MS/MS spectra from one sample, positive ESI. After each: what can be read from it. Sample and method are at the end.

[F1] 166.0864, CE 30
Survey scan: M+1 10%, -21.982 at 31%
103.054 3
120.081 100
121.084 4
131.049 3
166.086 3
C9H11NO2, seen as [M+H]+. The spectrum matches Phenylalanine, NC(Cc1ccccc1)C(=O)O (MSI level 2). tR 0.9 min.
Peaks: 166.086 precursor; 131.049 C9H7O+ loss of H2O + NH3; 120.081 C8H10N+ loss of CH2O2; 103.054 C8H7+ loss of CH5NO2

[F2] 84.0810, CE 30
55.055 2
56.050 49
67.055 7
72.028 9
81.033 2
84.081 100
Composition C5H10N+; not identified further. Confidence 1.00. tR 1.0 min.
Peaks: 84.081 precursor; 67.055 C5H7+ loss of NH3; 56.050 C3H6N+ loss of C2H4; 55.055 C4H7+ loss of CH3N

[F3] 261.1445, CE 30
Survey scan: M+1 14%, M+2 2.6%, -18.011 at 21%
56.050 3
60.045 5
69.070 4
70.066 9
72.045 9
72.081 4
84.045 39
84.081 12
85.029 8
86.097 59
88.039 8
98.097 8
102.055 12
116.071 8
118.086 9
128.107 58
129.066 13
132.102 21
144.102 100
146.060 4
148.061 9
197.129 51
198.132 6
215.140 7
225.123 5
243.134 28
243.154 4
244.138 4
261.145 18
Ion C11H21N2O5+, likely [M+H]+ of C11H20N2O5; structure open. Confidence 0.98. tR 1.0 min.
Peaks: 261.145 precursor; 243.134 C11H19N2O4+ loss of H2O; 225.123 C11H17N2O3+ loss of 2 H2O; 215.140 C10H19N2O3+ loss of CH2O2; 197.129 C10H17N2O2+ loss of CH2O2 + H2O; 148.061 C5H10NO4+ loss of C6H11NO; 146.060 C9H8NO+ loss of C2H13NO4; 144.102 C7H14NO2+ loss of C4H7NO3; 132.102 C6H14NO2+ loss of C5H7NO3; 129.066 C5H9N2O2+ loss of C6H12O3; 128.107 C7H14NO+ loss of C4H7NO4; 118.086 C5H12NO2+ loss of C6H9NO3; 116.071 C5H10NO2+ loss of C6H11NO3; 102.055 C4H8NO2+ loss of C7H13NO3; 98.097 C6H12N+ loss of C5H9NO5; 88.039 C3H6NO2+ loss of C8H15NO3; 86.097 C5H12N+ loss of C6H9NO5; 85.029 C4H5O2+ loss of C7H16N2O3; 84.081 C5H10N+ loss of C6H11NO5; 84.045 C4H6NO+ loss of C7H15NO4; 72.081 C4H10N+ loss of C7H11NO5; 72.045 C3H6NO+ loss of C8H15NO4; 70.066 C4H8N+ loss of C7H13NO5; 69.070 C5H9+ loss of C6H12N2O5; 60.045 C2H6NO+

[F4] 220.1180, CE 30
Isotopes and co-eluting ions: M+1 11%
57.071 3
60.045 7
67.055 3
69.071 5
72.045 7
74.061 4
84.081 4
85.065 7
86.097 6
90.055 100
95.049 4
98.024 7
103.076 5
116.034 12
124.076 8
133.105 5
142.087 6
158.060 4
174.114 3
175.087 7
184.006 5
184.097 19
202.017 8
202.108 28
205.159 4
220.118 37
Neutral formula C9H17NO5 ([M+H]+); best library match pantothenic acid, SMILES CC(C)(CO)C(O)C(=O)NCCC(=O)O. No standard was run, so an isomer is possible. tR 1.0 min.
Peaks: 220.118 precursor; 202.108 C9H16NO4+ loss of H2O; 184.097 C9H14NO3+ loss of 2 H2O; 142.087 C7H12NO2+ loss of C2H6O3; 124.076 C7H10NO+ loss of C2H8O4; 116.034 C4H6NO3+ (piece *C(=O)NCCC(=O)O); 103.076 C5H11O2+ (piece *C(O)C(C)(C)CO); 98.024 C4H4NO2+ loss of C5H14O3; 95.049 C6H7O+ loss of C3H11NO4; 90.055 C3H8NO2+ loss of C6H10O3; 86.097 C5H12N+ loss of C4H6O5; 85.065 C5H9O+ loss of C4H9NO4; 72.045 C3H6NO+ loss of C6H12O4; 69.071 C5H9+ loss of C4H9NO5; 67.055 C5H7+ loss of C4H11NO5; 57.071 C4H9+ loss of C5H9NO5

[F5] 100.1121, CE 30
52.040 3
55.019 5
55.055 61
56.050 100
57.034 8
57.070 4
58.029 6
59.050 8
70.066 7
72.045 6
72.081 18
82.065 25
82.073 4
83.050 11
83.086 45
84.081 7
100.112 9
Ion C6H14N+, likely [M+H]+ of C6H13N; structure open. Confidence 0.97. tR 1.1 min.
Ranked candidates for C6H13N [M+H]+: 44% Cyclohexylamine, NC1CCCCC1; 56% none of these
Peaks: 100.112 precursor; 84.081 C5H10N+ loss of CH4; 83.086 C6H11+ loss of NH3; 72.081 C4H10N+ loss of C2H4; 70.066 C4H8N+ loss of C2H6; 56.050 C3H6N+ loss of C3H8; 55.055 C4H7+ loss of C2H7N

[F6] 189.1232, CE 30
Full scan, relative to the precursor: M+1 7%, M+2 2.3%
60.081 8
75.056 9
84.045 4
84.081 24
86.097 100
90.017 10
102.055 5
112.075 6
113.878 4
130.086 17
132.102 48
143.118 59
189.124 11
Ion C8H17N2O3+, likely [M+H]+ of C8H16N2O3; structure open. Likely class: Carboxylic acids and derivatives. Confidence 0.94. tR 1.2 min.
Ranked candidates for C8H16N2O3 [M+H]+: 15% Gly-Ile, CCC(C)C(NC(=O)CN)C(=O)O; 12% Gly-Leu, CC(C)CC(NC(=O)CN)C(=O)O; 73% none of these
Peaks: 189.124 precursor; 143.118 C7H15N2O+ loss of CH2O2; 132.102 C6H14NO2+ loss of C2H3NO; 130.086 C6H12NO2+ loss of C2H5NO; 112.075 C6H10NO+ loss of C2H7NO2; 102.055 C4H8NO2+ loss of C4H9NO; 86.097 C5H12N+ loss of C3H5NO3; 84.081 C5H10N+ loss of C3H7NO3; 84.045 C4H6NO+ loss of C4H11NO2; 75.056 C2H7N2O+ loss of C6H10O2; 60.081 C3H10N+ loss of C5H7NO3

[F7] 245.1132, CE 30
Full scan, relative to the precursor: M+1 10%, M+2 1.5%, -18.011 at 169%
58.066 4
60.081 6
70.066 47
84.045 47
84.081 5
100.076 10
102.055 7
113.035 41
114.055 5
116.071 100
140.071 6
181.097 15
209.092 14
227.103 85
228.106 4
Composition C10H17N2O5+; not identified further. Confidence 1.00. tR 1.3 min.
Peaks: 227.103 C10H15N2O4+ loss of H2O; 209.092 C10H13N2O3+ loss of 2 H2O; 181.097 C9H13N2O2+ loss of CH2O2 + H2O; 140.071 C7H10NO2+ loss of C3H7NO3; 116.071 C5H10NO2+ loss of C5H7NO3; 114.055 C5H8NO2+ loss of C5H9NO3; 113.035 C4H5N2O2+ loss of C6H12O3; 102.055 C4H8NO2+ loss of C6H9NO3; 100.076 C5H10NO+ loss of C5H7NO4; 84.081 C5H10N+ loss of C5H7NO5; 84.045 C4H6NO+ loss of C6H11NO4; 70.066 C4H8N+ loss of C6H9NO5; 60.081 C3H10N+ loss of C7H7NO5

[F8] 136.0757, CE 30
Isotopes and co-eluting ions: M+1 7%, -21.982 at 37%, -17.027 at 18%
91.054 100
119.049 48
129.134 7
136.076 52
Composition C8H10NO+; not identified further. Confidence 0.97. tR 1.3 min.
Peaks: 136.076 precursor; 119.049 C8H7O+ loss of NH3; 91.054 C7H7+ loss of CH3NO

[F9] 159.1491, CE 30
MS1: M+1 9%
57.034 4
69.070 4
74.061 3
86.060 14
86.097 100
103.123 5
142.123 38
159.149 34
Putatively C3:0 Cadaverine (C8H18N2O, [M+H]+): CCC(=O)NCCCCCN. tR 1.4 min.
Peaks: 159.149 precursor; 142.123 C8H16NO+ loss of NH3; 103.123 C5H15N2+ (piece *NCCCCCN); 86.097 C5H12N+ (piece *CCCCCN); 86.060 C4H8NO+ (piece *CNC(=O)CC); 74.061 C3H8NO+ loss of C5H11N; 69.070 C5H9+ loss of C3H10N2O; 57.034 C3H5O+ loss of C5H14N2

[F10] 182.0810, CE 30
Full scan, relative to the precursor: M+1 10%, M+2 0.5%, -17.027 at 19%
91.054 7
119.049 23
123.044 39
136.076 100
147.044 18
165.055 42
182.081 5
Level 2: Tyrosine | C9H11NO3 | [M+H]+ | NC(Cc1ccc(O)cc1)C(=O)O. tR 1.4 min.
Peaks: 182.081 precursor; 165.055 C9H9O3+ loss of NH3; 147.044 C9H7O2+ loss of H2O + NH3; 136.076 C8H10NO+ loss of CH2O2; 123.044 C7H7O2+ loss of C2H5NO; 119.049 C8H7O+ loss of CH5NO2; 91.054 C7H7+ loss of C2H5NO3

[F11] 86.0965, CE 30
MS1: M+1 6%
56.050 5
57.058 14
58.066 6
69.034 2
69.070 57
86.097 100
Composition C5H12N+; not identified further. May be an in-source fragment. Confidence 1.00. tR 1.4 min.
Peaks: 86.097 precursor; 69.070 C5H9+ loss of NH3; 58.066 C3H8N+ loss of C2H4; 56.050 C3H6N+ loss of C2H6

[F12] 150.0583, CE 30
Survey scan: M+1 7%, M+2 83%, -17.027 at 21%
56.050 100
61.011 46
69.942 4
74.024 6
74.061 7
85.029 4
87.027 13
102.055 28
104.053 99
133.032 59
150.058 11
Neutral formula C5H11NO2S ([M+H]+); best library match Methionine, SMILES CSCCC(N)C(=O)O. tR 1.4 min.
Peaks: 150.058 precursor; 133.032 C5H9O2S+ loss of NH3; 104.053 C4H10NS+ loss of CH2O2; 102.055 C4H8NO2+ loss of CH4S; 87.027 C4H7S+ loss of CH5NO2; 85.029 C4H5O2+ loss of CH7NS; 74.061 C3H8NO+ loss of C2H4OS; 74.024 C2H4NO2+ loss of C3H8S; 61.011 C2H5S+ loss of C3H7NO2; 56.050 C3H6N+ loss of C2H6O2S

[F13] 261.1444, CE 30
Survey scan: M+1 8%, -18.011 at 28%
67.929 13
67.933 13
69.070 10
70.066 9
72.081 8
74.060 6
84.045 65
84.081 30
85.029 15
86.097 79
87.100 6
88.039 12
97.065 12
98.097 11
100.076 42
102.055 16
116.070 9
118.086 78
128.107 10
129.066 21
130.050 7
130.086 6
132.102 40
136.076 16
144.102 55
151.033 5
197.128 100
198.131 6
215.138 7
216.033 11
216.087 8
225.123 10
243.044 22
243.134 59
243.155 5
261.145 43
Ion C11H21N2O5+, likely [M+H]+ of C11H20N2O5; structure open. Confidence 0.99. tR 1.4 min.
Peaks: 261.145 precursor; 243.134 C11H19N2O4+ loss of H2O; 225.123 C11H17N2O3+ loss of 2 H2O; 216.087 C9H14NO5+ loss of C2H7N; 215.138 C10H19N2O3+ loss of CH2O2; 197.128 C10H17N2O2+ loss of CH2O2 + H2O; 144.102 C7H14NO2+ loss of C4H7NO3; 136.076 C8H10NO+ loss of C3H11NO4; 132.102 C6H14NO2+ loss of C5H7NO3; 130.086 C6H12NO2+ loss of C5H9NO3; 130.050 C5H8NO3+ loss of C6H13NO2; 129.066 C5H9N2O2+ loss of C6H12O3; 128.107 C7H14NO+ loss of C4H7NO4; 118.086 C5H12NO2+ loss of C6H9NO3; 116.070 C5H10NO2+ loss of C6H11NO3; 102.055 C4H8NO2+ loss of C7H13NO3; 100.076 C5H10NO+ loss of C6H11NO4; 98.097 C6H12N+ loss of C5H9NO5; 97.065 C6H9O+ loss of C5H12N2O4; 88.039 C3H6NO2+ loss of C8H15NO3; 86.097 C5H12N+ loss of C6H9NO5; 85.029 C4H5O2+ loss of C7H16N2O3; 84.081 C5H10N+ loss of C6H11NO5; 84.045 C4H6NO+ loss of C7H15NO4; 74.060 C3H8NO+ loss of C8H13NO4; 72.081 C4H10N+ loss of C7H11NO5; 70.066 C4H8N+ loss of C7H13NO5; 69.070 C5H9+ loss of C6H12N2O5

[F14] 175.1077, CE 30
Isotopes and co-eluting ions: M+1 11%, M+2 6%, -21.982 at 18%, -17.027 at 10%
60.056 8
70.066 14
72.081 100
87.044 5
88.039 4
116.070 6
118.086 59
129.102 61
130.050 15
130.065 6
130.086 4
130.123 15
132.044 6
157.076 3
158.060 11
C7H14N2O3, [M+H]+: Gly-Val or an isomer (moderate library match). O=C(CN)NC(C(=O)O)C(C)C. tR 1.4 min.
Peaks: 130.086 C6H12NO2+ loss of CH3NO; 129.102 C6H13N2O+ loss of CH2O2; 118.086 C5H12NO2+ loss of C2H3NO; 116.070 C5H10NO2+ loss of C2H5NO; 87.044 C4H7O2+ loss of C3H8N2O; 72.081 C4H10N+ loss of C3H5NO3; 70.066 C4H8N+ loss of C3H7NO3

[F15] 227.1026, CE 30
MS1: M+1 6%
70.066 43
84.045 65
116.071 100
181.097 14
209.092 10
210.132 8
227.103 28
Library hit: PyroGlu-Pro; C10H14N2O4; [M+H]+; O=C1CCC(C(=O)N2CCCC2C(=O)O)N1. tR 1.5 min.
Peaks: 227.103 precursor; 209.092 C10H13N2O3+ loss of H2O; 181.097 C9H13N2O2+ loss of CH2O2; 116.071 C5H10NO2+ loss of C5H5NO2; 84.045 C4H6NO+ (piece *C1CCC(=O)N1); 70.066 C4H8N+ pyrrolinium (proline/pyrrolidine immonium)

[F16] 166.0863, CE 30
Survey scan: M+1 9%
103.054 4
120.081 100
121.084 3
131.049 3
[M+H]+ of Phenylalanine (C9H11NO2); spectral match. NC(Cc1ccccc1)C(=O)O. tR 1.5 min.
Peaks: 131.049 C9H7O+ loss of H2O + NH3; 120.081 C8H10N+ loss of CH2O2; 103.054 C8H7+ loss of CH5NO2

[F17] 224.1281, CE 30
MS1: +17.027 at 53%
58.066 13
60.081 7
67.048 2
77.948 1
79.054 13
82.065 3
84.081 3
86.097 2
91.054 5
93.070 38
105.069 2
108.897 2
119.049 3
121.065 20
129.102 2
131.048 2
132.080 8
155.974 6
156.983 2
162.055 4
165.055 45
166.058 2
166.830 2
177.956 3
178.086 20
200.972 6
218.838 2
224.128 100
Composition C12H18NO3+; not identified further. Confidence 1.00. tR 1.5 min.
Peaks: 224.128 precursor; 178.086 C10H12NO2+ loss of C2H6O; 165.055 C9H9O3+ loss of C3H9N; 162.055 C9H8NO2+ loss of C3H10O; 132.080 C9H10N+ loss of C3H8O3; 131.048 C9H7O+ loss of C3H11NO2; 121.065 C8H9O+ loss of C4H9NO2; 119.049 C8H7O+ loss of C4H11NO2; 93.070 C7H9+ loss of C5H9NO3; 91.054 C7H7+ loss of C5H11NO3; 84.081 C5H10N+ loss of C7H8O3; 82.065 C5H8N+ loss of C7H10O3; 79.054 C6H7+ loss of C6H11NO3; 60.081 C3H10N+ loss of C9H8O3; 58.066 C3H8N+ loss of C9H10O3

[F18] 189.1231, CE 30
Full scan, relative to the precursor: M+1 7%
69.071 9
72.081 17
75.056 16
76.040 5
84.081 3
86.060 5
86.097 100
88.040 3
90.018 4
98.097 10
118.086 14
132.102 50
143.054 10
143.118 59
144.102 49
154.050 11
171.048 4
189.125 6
Ion C8H17N2O3+, likely [M+H]+ of C8H16N2O3; structure open. Confidence 0.92. tR 1.6 min.
Ranked candidates for C8H16N2O3 [M+H]+: 7% Gly-Ile, CCC(C)C(NC(=O)CN)C(=O)O; 7% Gly-Leu, CC(C)CC(NC(=O)CN)C(=O)O; 86% none of these
Peaks: 189.125 precursor; 144.102 C7H14NO2+ loss of CH3NO; 143.118 C7H15N2O+ loss of CH2O2; 132.102 C6H14NO2+ loss of C2H3NO; 118.086 C5H12NO2+ loss of C3H5NO; 98.097 C6H12N+ loss of C2H5NO3; 86.097 C5H12N+ loss of C3H5NO3; 86.060 C4H8NO+ loss of C4H9NO2; 76.040 C2H6NO2+ loss of C6H11NO; 75.056 C2H7N2O+ loss of C6H10O2; 72.081 C4H10N+ loss of C4H7NO3; 69.071 C5H9+ loss of C3H8N2O3

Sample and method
Instrument: Thermo Scientific Q Exactive Plus
Accession: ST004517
